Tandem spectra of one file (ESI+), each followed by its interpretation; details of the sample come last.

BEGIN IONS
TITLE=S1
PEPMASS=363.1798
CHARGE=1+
109.1014 6 C8H13+
121.0650 4 C8H9O+
162.0311 7
190.0259 17 C10H6O4+•
205.0494 100 C11H9O4+
219.0650 13 C12H11O4+
315.1586 4 C19H23O4+ (CH4O2 lost)
327.1587 10 C20H23O4+ (2 H2O lost)
333.1692 12 C19H25O5+ (CH2O lost)
363.1797 4 precursor
END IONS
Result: Ion C20H27O6+, likely [M+H]+ of C20H26O6; structure open. (p = 0.97). Collision energy 27.5.

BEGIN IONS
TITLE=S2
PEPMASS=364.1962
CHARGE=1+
79.0548 16 C6H7+
81.0704 29 C6H9+
93.0705 30 C7H9+
95.0857 15 C7H11+
103.9059 7
105.0700 13 C8H9+
107.0858 8 C8H11+
121.1014 100 C9H13+
123.1170 33 C9H15+
139.1118 11 C9H15O+
149.0952 13
167.1067 38 C10H15O2+
177.0698 6 C14H9+
295.0641 7
336.9262 7
354.3732 7
END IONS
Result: Ion C16H30NO8+, likely [M+NH4]+ of C16H26O8; structure open. (p = 0.98). Collision energy 27.5.

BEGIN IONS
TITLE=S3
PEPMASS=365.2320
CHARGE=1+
55.0186 10 C3H3O+
55.0550 35 C4H7+
57.0342 13 C3H5O+
67.0550 42 C5H7+
69.0341 15 C4H5O+
69.0706 39 C5H9+
79.0548 38 C6H7+
81.0705 34 C6H9+
83.0860 13 C6H11+
91.0546 26 C7H7+
93.0704 24 C7H9+
95.0496 13 C6H7O+
95.0861 20 C7H11+
97.0290 22 C5H5O2+
97.1016 16 C7H13+
105.0702 22 C8H9+
107.0494 12 C7H7O+
107.0858 20 C8H11+
109.1014 16 C8H13+
119.0860 17 C9H11+
125.0962 12 C8H13O+
131.0852 12 C10H11+
133.1016 15 C10H13+
145.1006 11 C11H13+
223.1329 27 C13H19O3+
273.1853 19 C18H25O2+ (C3H8O3 lost)
291.1949 100 C18H27O3+ (C3H6O2 lost)
365.2309 72 precursor
END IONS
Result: The ion is C21H33O5+. (p = 0.99). Collision energy 27.5.

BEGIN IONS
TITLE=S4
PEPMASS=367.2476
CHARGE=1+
55.0550 12 C4H7+
67.0550 22 C5H7+
69.0707 16 C5H9+
79.0548 19 C6H7+
81.0705 26 C6H9+
83.0498 7 C5H7O+
91.0547 22 C7H7+
93.0703 27 C7H9+
95.0859 16 C7H11+
105.0702 27 C8H9+
107.0495 8 C7H7O+
107.0857 16 C8H11+
109.0650 10 C7H9O+
109.1014 7 C8H13+
117.0700 8 C9H9+
119.0857 14 C9H11+
121.0650 12 C8H9O+
121.1013 9 C9H13+
131.0856 16 C10H11+
133.1011 15 C10H13+
145.1011 15 C11H13+
147.1167 11 C11H15+
159.1164 8 C12H15+
257.1898 14 C18H25O+
275.2003 100 C18H27O2+ (C3H8O3 lost)
293.2098 8
349.2366 35 C21H33O4+ (H2O lost)
367.2474 24 precursor
END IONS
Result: The ion is C21H35O5+. (p = 1.00). Collision energy 27.5.

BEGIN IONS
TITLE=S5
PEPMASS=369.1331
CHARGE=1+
178.0775 4
191.0853 4 C15H11+
194.0725 5
219.0801 8 C16H11O+
222.0672 5
231.0802 5 C17H11O+
235.0750 6 C16H11O2+
237.0906 5 C16H13O2+
247.0752 6 C17H11O2+
248.0828 7
249.0907 5 C17H13O2+
250.0623 4
251.0699 5 C16H11O3+
265.0856 14 C17H13O3+
291.1010 12 C19H15O3+ (C2H6O3 lost)
293.0809 6 C18H13O4+ (C3H8O2 lost)
294.0881 5
309.1116 13 C19H17O4+ (C2H4O2 lost)
319.0963 8 C20H15O4+ (CH6O2 lost)
337.1064 100 C20H17O5+ (CH4O lost)
338.1117 11
369.1314 23 precursor
END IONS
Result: The ion is C21H21O6+. (p = 1.00). Collision energy 27.5.

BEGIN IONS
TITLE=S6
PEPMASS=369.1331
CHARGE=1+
194.0724 5
202.0779 4
203.0851 4 C16H11+
207.0802 5 C15H11O+
219.0805 8 C16H11O+
222.0676 4
231.0802 6 C17H11O+
235.0749 7 C16H11O2+
237.0905 5 C16H13O2+
247.0750 7 C17H11O2+
248.0829 6
249.0907 4 C17H13O2+
251.0703 4 C16H11O3+
265.0856 11 C17H13O3+
279.1006 4 C18H15O3+ (C3H6O3 lost)
291.1010 12 C19H15O3+ (C2H6O3 lost)
293.0807 5 C18H13O4+ (C3H8O2 lost)
294.0883 4
307.0966 4 C19H15O4+ (C2H6O2 lost)
309.1116 12 C19H17O4+ (C2H4O2 lost)
319.0963 7 C20H15O4+ (CH6O2 lost)
337.1066 100 C20H17O5+ (CH4O lost)
338.1119 11
369.1333 25 precursor
END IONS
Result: The ion is C21H21O6+. (p = 1.00). Collision energy 27.5.

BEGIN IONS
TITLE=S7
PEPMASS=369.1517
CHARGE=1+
123.0441 4 C7H7O2+
147.0435 4 C9H7O2+
175.0391 5 C10H7O3+
185.0422 8 C6H10NaO5+
207.0655 6
207.0989 100 C10H16NaO3+
369.1516 63 precursor
END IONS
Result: Ion C16H26NaO8+, likely [M+Na]+ of C16H26O8; structure open. (p = 0.97). Collision energy 27.5.

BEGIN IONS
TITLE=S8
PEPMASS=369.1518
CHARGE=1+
135.0439 4 C8H7O2+
185.0418 19 C6H10NaO5+
207.0989 100 C10H16NaO3+
208.1322 7
369.1516 59 precursor
END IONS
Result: Ion C16H26NaO8+, likely [M+Na]+ of C16H26O8; structure open. (p = 0.97). Collision energy 27.5.

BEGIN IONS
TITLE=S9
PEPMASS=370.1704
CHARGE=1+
71.0498 45 C4H7O+
85.0290 4 C4H5O2+
85.0655 4 C5H9O+
113.0601 4 C6H9O2+
127.0754 18 C7H11O2+
131.0703 22 C6H11O3+
145.0858 100 C7H13O3+
191.0913 15 C8H15O5+
END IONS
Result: Ion C14H28NO10+, likely [M+NH4]+ of C14H24O10; structure open. (p = 0.99). Collision energy 27.5.

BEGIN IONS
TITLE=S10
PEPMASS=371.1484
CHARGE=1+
79.0549 14 C6H7+
81.0704 21 C6H9+
91.0545 12 C7H7+
107.0495 17 C7H7O+
129.0697 14 C10H9+
137.0596 100 C8H9O2+
156.0567 22 C11H8O+•
159.0803 18 C11H11O+
167.0703 38 C9H11O3+
187.0751 23 C12H11O2+
217.0855 65 C13H13O3+
233.0959 13 C17H13O+
239.0697 13 C15H11O3+
241.0852 19 C15H13O3+
247.0968 30 C14H15O4+
249.0907 21 C17H13O2+
261.0903 29 C18H13O2+
263.0701 14
277.0854 19 C18H13O3+ (C3H10O3 lost)
285.0750 34 C16H13O5+ (C5H10O lost)
293.1170 18 C19H17O3+ (C2H6O3 lost)
300.0987 30 C17H16O5+•
301.1063 16 C17H17O5+ (C4H6O lost)
309.1112 15 C19H17O4+ (C2H6O2 lost)
321.1117 29 C20H17O4+ (CH6O2 lost)
326.1130 12
353.1378 53 C21H21O5+ (H2O lost)
371.1484 31 precursor
END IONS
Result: The ion is C21H23O6+. (p = 0.99). Collision energy 27.5.

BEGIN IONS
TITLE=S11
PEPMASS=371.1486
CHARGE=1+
107.0494 43 C7H7O+
137.0596 100 C8H9O2+
156.0567 27 C11H8O+•
159.0805 28 C11H11O+
167.0703 66 C9H11O3+
187.0752 27 C12H11O2+
217.0856 73 C13H13O3+
233.0958 20 C17H13O+
235.0751 26 C16H11O2+
241.0856 24 C15H13O3+
247.0962 38 C14H15O4+
249.0905 31 C17H13O2+
261.0910 30 C18H13O2+
263.0700 20
277.0855 25 C18H13O3+ (C3H10O3 lost)
278.0921 20
283.0967 18 C17H15O4+ (C4H8O2 lost)
293.1165 30 C19H17O3+ (C2H6O3 lost)
295.0963 18 C18H15O4+ (C3H8O2 lost)
300.0991 25 C17H16O5+•
301.1072 21 C17H17O5+ (C4H6O lost)
309.1116 20 C19H17O4+ (C2H6O2 lost)
313.1061 20 C18H17O5+ (C3H6O lost)
321.1116 51 C20H17O4+ (CH6O2 lost)
328.1295 37 C19H20O5+•
339.1221 73 C20H19O5+ (CH4O lost)
353.1379 70 C21H21O5+ (H2O lost)
371.1474 60 precursor
END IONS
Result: The ion is C21H23O6+. (p = 0.99). Collision energy 27.5.

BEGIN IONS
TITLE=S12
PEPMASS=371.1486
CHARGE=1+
107.0494 43 C7H7O+
137.0596 100 C8H9O2+
156.0567 27 C11H8O+•
159.0805 28 C11H11O+
167.0703 66 C9H11O3+
187.0752 27 C12H11O2+
217.0856 73 C13H13O3+
233.0958 20 C17H13O+
235.0751 26 C16H11O2+
241.0856 24 C15H13O3+
247.0962 38 C14H15O4+
249.0905 31 C17H13O2+
261.0910 30 C18H13O2+
263.0700 20
277.0855 25 C18H13O3+ (C3H10O3 lost)
278.0921 20
283.0967 18 C17H15O4+ (C4H8O2 lost)
293.1165 30 C19H17O3+ (C2H6O3 lost)
295.0963 18 C18H15O4+ (C3H8O2 lost)
300.0991 25 C17H16O5+•
301.1072 21 C17H17O5+ (C4H6O lost)
309.1116 20 C19H17O4+ (C2H6O2 lost)
313.1061 20 C18H17O5+ (C3H6O lost)
321.1116 51 C20H17O4+ (CH6O2 lost)
328.1295 37 C19H20O5+•
339.1221 73 C20H19O5+ (CH4O lost)
353.1379 70 C21H21O5+ (H2O lost)
371.1474 60 precursor
END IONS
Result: The ion is C21H23O6+. (p = 0.99). Collision energy 27.5.

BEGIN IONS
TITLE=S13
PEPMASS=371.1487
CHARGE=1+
107.0494 24 C7H7O+
129.0699 26 C10H9+
137.0598 100 C8H9O2+
144.0567 16 C10H8O+•
156.0568 30 C11H8O+•
159.0807 29 C11H11O+
167.0702 91 C9H11O3+
175.0750 24 C11H11O2+
187.0759 29 C12H11O2+
217.0855 87 C13H13O3+
218.0730 19 C16H10O+•
233.0954 19 C17H13O+
241.0855 19 C15H13O3+
247.0967 42 C14H15O4+
249.0909 19 C17H13O2+
252.0775 16 C16H12O3+•
261.0901 32 C18H13O2+
277.0861 30 C18H13O3+ (C3H10O3 lost)
285.0743 37
293.1166 27 C19H17O3+ (C2H6O3 lost)
300.1000 38 C17H16O5+•
301.1060 20 C17H17O5+ (C4H6O lost)
309.1121 29 C19H17O4+ (C2H6O2 lost)
321.1118 49 C20H17O4+ (CH6O2 lost)
326.1138 19 C19H18O5+•
341.1371 22
353.1380 64 C21H21O5+ (H2O lost)
371.1481 35 precursor
END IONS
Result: The ion is C21H23O6+. (p = 0.99). Collision energy 27.5.

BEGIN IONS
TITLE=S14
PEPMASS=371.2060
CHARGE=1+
61.0292 13 C2H5O2+
69.0342 30 C4H5O+
69.0705 9 C5H9+
79.0547 14 C6H7+
81.0341 12 C5H5O+
81.0704 29 C6H9+
85.0289 76 C4H5O2+
91.0545 18 C7H7+
93.0703 25 C7H9+
95.0857 16 C7H11+
97.0287 22 C5H5O2+
105.0701 34 C8H9+
107.0857 70 C8H11+
109.0648 9 C7H9O+
119.0857 21 C9H11+
121.1014 22 C9H13+
127.0391 14 C6H7O3+
131.0855 24 C10H11+
133.1010 63 C10H13+
135.0806 11 C9H11O+
145.0497 11 C6H9O4+
145.1009 15 C11H13+
147.1166 33 C11H15+
149.0959 16 C10H13O+
163.1478 53 C12H19+
173.1324 29 C13H17+
191.1427 100 C13H19O+
209.1533 63 C13H21O2+
END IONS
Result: The ion is C19H31O7+. (p = 1.00). Collision energy 27.5.

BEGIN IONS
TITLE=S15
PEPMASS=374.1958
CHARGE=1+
91.0549 5 C7H7+
93.0705 5 C7H9+
95.0859 5 C7H11+
105.0701 5 C8H9+
107.0859 17 C8H11+
121.0649 5 C8H9O+
131.0491 9 C9H7O+
133.1010 5 C10H13+
159.0440 7 C10H7O2+
162.0311 7
190.0258 17 C10H6O4+•
199.0390 7 C12H7O3+
205.0494 100 C11H9O4+
206.0524 4
213.0543 5 C13H9O3+
219.0650 44 C12H11O4+
231.0644 8 C13H11O4+
233.0805 5 C13H13O4+
245.0806 9 C14H13O4+
271.0956 9 C16H15O4+
273.1111 7 C16H17O4+
283.0956 12
297.1125 5 C18H17O4+ (C3H11NO lost)
325.1429 38 C20H21O4+ (CH7NO lost)
343.1534 18 C20H23O5+ (CH5N lost)
END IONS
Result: Ion C21H28NO5+, likely [M+NH4]+ of C21H24O5; structure open. (p = 0.97). Collision energy 27.5.

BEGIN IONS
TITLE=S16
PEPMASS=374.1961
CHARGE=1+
70.0350 5
101.0601 9 C5H9O2+
162.0315 5
190.0265 13 C10H6O4+•
205.0494 100 C11H9O4+
219.0652 7 C12H11O4+
268.3006 4
273.1116 6 C16H17O4+
285.1122 4 C17H17O4+ (C4H11NO lost)
325.1420 11
END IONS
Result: Ion C21H28NO5+, likely [M+NH4]+ of C21H24O5; structure open. (p = 0.95). Collision energy 27.5.

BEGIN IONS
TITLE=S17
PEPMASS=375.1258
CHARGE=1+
213.0730 100 C8H14NaO5+
375.1248 25 precursor
END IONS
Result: Ion C14H24NaO10+, likely [M+Na]+ of C14H24O10; structure open. (p = 0.99). Collision energy 27.5.

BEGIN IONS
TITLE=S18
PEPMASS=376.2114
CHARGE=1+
95.0860 6 C7H11+
109.1014 9 C8H13+
121.0648 6 C8H9O+
162.0309 10
190.0257 19 C10H6O4+•
205.0493 100 C11H9O4+
206.0529 4
219.0650 12 C12H11O4+
327.1586 19 C20H23O4+ (CH7NO lost)
END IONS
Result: Ion C21H30NO5+, likely [M+NH4]+ of C21H26O5; structure open. (p = 0.98). Collision energy 27.5.

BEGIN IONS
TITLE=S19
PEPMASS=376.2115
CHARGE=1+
69.0706 5 C5H9+
81.0705 10 C6H9+
109.1016 9 C8H13+
121.0649 4 C8H9O+
162.0309 5
190.0259 15 C10H6O4+•
205.0493 100 C11H9O4+
219.0647 14 C12H11O4+
233.0805 8 C13H13O4+
245.0811 5 C14H13O4+
247.0961 16 C14H15O4+
259.0963 28 C15H15O4+
271.0958 31
285.1112 4
327.1585 16 C20H23O4+ (CH7NO lost)
345.1691 15 C20H25O5+ (CH5N lost)
END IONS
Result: Ion C21H30NO5+, likely [M+NH4]+ of C21H26O5; structure open. (p = 0.95). Collision energy 27.5.

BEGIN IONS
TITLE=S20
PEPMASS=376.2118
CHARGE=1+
57.0708 8 C4H9+
93.0704 4 C7H9+
109.1014 8 C8H13+
110.1048 5
121.0652 5 C8H9O+
162.0315 8
190.0259 15 C10H6O4+•
205.0495 100 C11H9O4+
206.0532 5
218.0529 5
219.0658 7 C12H11O4+
327.1580 8 C20H23O4+ (CH7NO lost)
END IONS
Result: Ion C21H30NO5+, likely [M+NH4]+ of C21H26O5; structure open. (p = 0.96). Collision energy 27.5.

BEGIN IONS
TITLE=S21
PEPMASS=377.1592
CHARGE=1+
71.0134 7 C3H3O2+
79.0548 18 C6H7+
91.0548 11 C7H7+
95.0496 12 C6H7O+
103.0545 25 C8H7+
105.0702 8 C8H9+
107.0494 77 C7H7O+
121.0649 11 C8H9O+
125.0596 8 C7H9O2+
131.0490 10 C9H7O+
135.0442 12 C8H7O2+
135.0803 19 C9H11O+
137.0596 27 C8H9O2+
149.0597 15 C9H9O2+
151.0389 98 C8H7O3+
153.0544 13 C8H9O3+
161.0597 16 C10H9O2+
163.0752 100 C10H11O2+
165.0546 7 C9H9O3+
177.0547 8 C10H9O3+
178.0623 22 C10H10O3+•
179.0701 7 C10H11O3+
181.0857 46 C10H13O3+
189.0908 10 C12H13O2+
195.0649 12 C10H11O4+
196.0728 11 C10H12O4+•
205.0487 10
207.1011 8 C12H15O3+
END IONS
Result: The ion is C20H25O7+. (p = 1.00). Collision energy 27.5.

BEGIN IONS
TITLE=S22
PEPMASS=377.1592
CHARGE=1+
81.0705 5 C6H9+
95.0133 6 C5H3O2+
109.1013 4 C8H13+
113.0235 5 C5H5O3+
123.1170 10 C9H15+
127.0390 5 C6H7O3+
153.0543 5 C8H9O3+
167.0338 70 C8H7O4+
181.0493 22 C9H9O4+
205.0497 5 C11H9O4+
209.0443 47 C10H9O5+
237.0391 100 C11H9O6+
238.0429 6
255.0498 8 C11H11O7+
359.1483 6 C20H23O6+ (H2O lost)
377.1591 6 precursor
END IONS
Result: The ion is C20H25O7+. (p = 0.93). Collision energy 27.5.

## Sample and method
Study organism: Clematis chinensis
Mass spectrometer: Q Exactive
Project: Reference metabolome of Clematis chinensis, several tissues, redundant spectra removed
